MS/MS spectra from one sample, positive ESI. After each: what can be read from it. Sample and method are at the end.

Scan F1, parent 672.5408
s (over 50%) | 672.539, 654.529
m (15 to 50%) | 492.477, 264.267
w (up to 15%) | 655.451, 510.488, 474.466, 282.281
Lipid: HexCer 18:1;O2/14:0 (C38H73NO8, [M+H]+). It comes off at 5.5 min.
Assigned peaks: 672.539 C38H74NO8+ (precursor) | 654.529 C38H72NO7+ (H2O lost) | 510.488 C32H64NO3+ (C6H10O5 lost) | 492.477 C32H62NO2+ (C6H12O6 lost) | 474.466 C32H60NO+ (C6H14O7 lost) | 264.267 C18H34N+

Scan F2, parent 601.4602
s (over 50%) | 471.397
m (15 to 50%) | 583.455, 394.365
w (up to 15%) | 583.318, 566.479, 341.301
C33H65N2O5S+; most likely C33H64N2O5S as [M+H]+. No structure assigned. Likely class: Fatty Acyls. (p = 0.98). It comes off at 5.9 min.
Assigned peaks: 394.365 C25H48NO2+ | 341.301 C20H41N2S+
Structure candidates for C33H64N2O5S [M+H]+, most likely first: CCCCCCCCCCCCCCCCCCCCCC(=O)SCCNC(=O)CCNC(=O)C(O)C(C)(C)CO (in silico) (0.19) | something else (0.81)

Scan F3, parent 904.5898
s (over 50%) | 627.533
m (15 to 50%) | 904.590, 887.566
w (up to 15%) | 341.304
C47H87NO13P+; most likely C47H83O13P as [M+NH4]+. No structure assigned. (p = 0.99). It comes off at 5.9 min.
Assigned peaks: 904.590 C47H87NO13P+ (precursor) | 887.566 C47H84O13P+ (NH3 lost) | 627.533 C41H71O4+ | 341.304 C21H41O3+

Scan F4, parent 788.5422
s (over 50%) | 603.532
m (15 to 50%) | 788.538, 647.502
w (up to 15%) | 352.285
Level 3: PS 36:2 | C42H78NO10P | [M+H]+. It comes off at 5.9 min.
Assigned peaks: 788.538 C42H79NO10P+ (precursor) | 647.502 C36H72O7P+ (C6H7NO3 lost) | 603.532 C39H71O4+ (C3H8NO6P lost)

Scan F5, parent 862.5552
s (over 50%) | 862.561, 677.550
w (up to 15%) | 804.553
phosphatidylserine; PS 42:7; C48H80NO10P; [M+H]+. Sum composition; the individual chains are not resolved. It comes off at 5.9 min.
Assigned peaks: 862.561 C48H81NO10P+ (precursor) | 804.553 C46H79NO8P+ (C2H2O2 lost)

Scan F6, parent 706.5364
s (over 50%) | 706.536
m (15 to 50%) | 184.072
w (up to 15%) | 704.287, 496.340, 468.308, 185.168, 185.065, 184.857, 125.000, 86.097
phosphatidylcholine; PC 30:0; C38H76NO8P; [M+H]+. It comes off at 6.0 min.
Assigned peaks: 706.536 C38H77NO8P+ (precursor) | 496.340 C24H51NO7P+ | 468.308 C22H47NO7P+ | 184.072 C5H15NO4P+ | 125.000 C2H6O4P+ | 86.097 C5H12N+

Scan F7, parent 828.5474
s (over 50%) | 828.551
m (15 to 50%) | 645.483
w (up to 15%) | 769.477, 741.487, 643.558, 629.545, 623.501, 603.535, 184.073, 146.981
C46H80NNaO8P+; most likely C46H80NO8P as [M+Na]+. No structure assigned. (p = 0.90). It comes off at 6.1 min.
Assigned peaks: 828.551 C46H80NNaO8P+ (precursor) | 769.477 C43H71NaO8P+ (C3H9N lost)

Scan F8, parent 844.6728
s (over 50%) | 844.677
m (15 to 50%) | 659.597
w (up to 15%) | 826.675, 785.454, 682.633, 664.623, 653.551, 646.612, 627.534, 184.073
phosphatidylcholine; PC 40:1; C48H94NO8P; [M+H]+. Only the total of carbons and double bonds is known. It comes off at 6.1 min.
Assigned peaks: 844.677 C48H95NO8P+ (precursor) | 682.633 C42H84NO5+ (C6H11O3P lost) | 664.623 C42H82NO4+ (C6H13O4P lost) | 659.597 C43H79O4+ (C5H16NO4P lost) | 646.612 C42H80NO3+ (C6H15O5P lost) | 184.073 C5H15NO4P+

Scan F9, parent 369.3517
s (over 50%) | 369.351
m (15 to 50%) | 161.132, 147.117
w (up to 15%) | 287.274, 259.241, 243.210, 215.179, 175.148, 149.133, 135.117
Composition C27H45+; not identified further. (p = 1.00). It comes off at 6.1 min.
Assigned peaks: 369.351 C27H45+ (precursor) | 287.274 C21H35+ (C6H10 lost) | 259.241 C19H31+ (C8H14 lost) | 243.210 C18H27+ (C9H18 lost) | 215.179 C16H23+ (C11H22 lost) | 175.148 C13H19+ (C14H26 lost) | 161.132 C12H17+ | 149.133 C11H17+ | 147.117 C11H15+ | 135.117 C10H15+

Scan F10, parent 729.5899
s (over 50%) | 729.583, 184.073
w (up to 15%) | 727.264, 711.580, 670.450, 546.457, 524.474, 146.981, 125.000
Unassigned. It comes off at 6.1 min.

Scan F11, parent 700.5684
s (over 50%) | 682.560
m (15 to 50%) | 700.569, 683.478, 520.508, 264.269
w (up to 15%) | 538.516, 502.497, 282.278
HexCer 18:1;O2/16:0, C40H77NO8, [M+H]+; hexosylceramide by its class-specific fragments. Double-bond positions are not determined. It comes off at 6.1 min.
Assigned peaks: 700.569 C40H78NO8+ (precursor) | 682.560 C40H76NO7+ (H2O lost) | 538.516 C34H68NO3+ (C6H10O5 lost) | 520.508 C34H66NO2+ (C6H12O6 lost) | 502.497 C34H64NO+ (C6H14O7 lost) | 264.269 C18H34N+

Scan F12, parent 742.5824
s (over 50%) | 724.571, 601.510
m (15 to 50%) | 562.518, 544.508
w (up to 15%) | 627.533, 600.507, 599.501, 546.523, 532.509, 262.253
C42H80NO9+; most likely C42H79NO9 as [M+H]+. No structure assigned. (p = 0.99). It comes off at 6.1 min.
Assigned peaks: 724.571 C42H78NO8+ (H2O lost) | 627.533 C41H71O4+ (CH9NO5 lost) | 600.507 C39H68O4+• | 599.501 C39H67O4+ (C3H13NO5 lost) | 562.518 C36H68NO3+ (C6H12O6 lost) | 544.508 C36H66NO2+ (C6H14O7 lost) | 532.509 C35H66NO2+ | 262.253 C18H32N+

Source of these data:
Organism or sample type: Mus musculus
Run details: strain: C57BL/6; material: sciatic nerve; treatment: high-fat diet; time: 16 weeks of age
Project: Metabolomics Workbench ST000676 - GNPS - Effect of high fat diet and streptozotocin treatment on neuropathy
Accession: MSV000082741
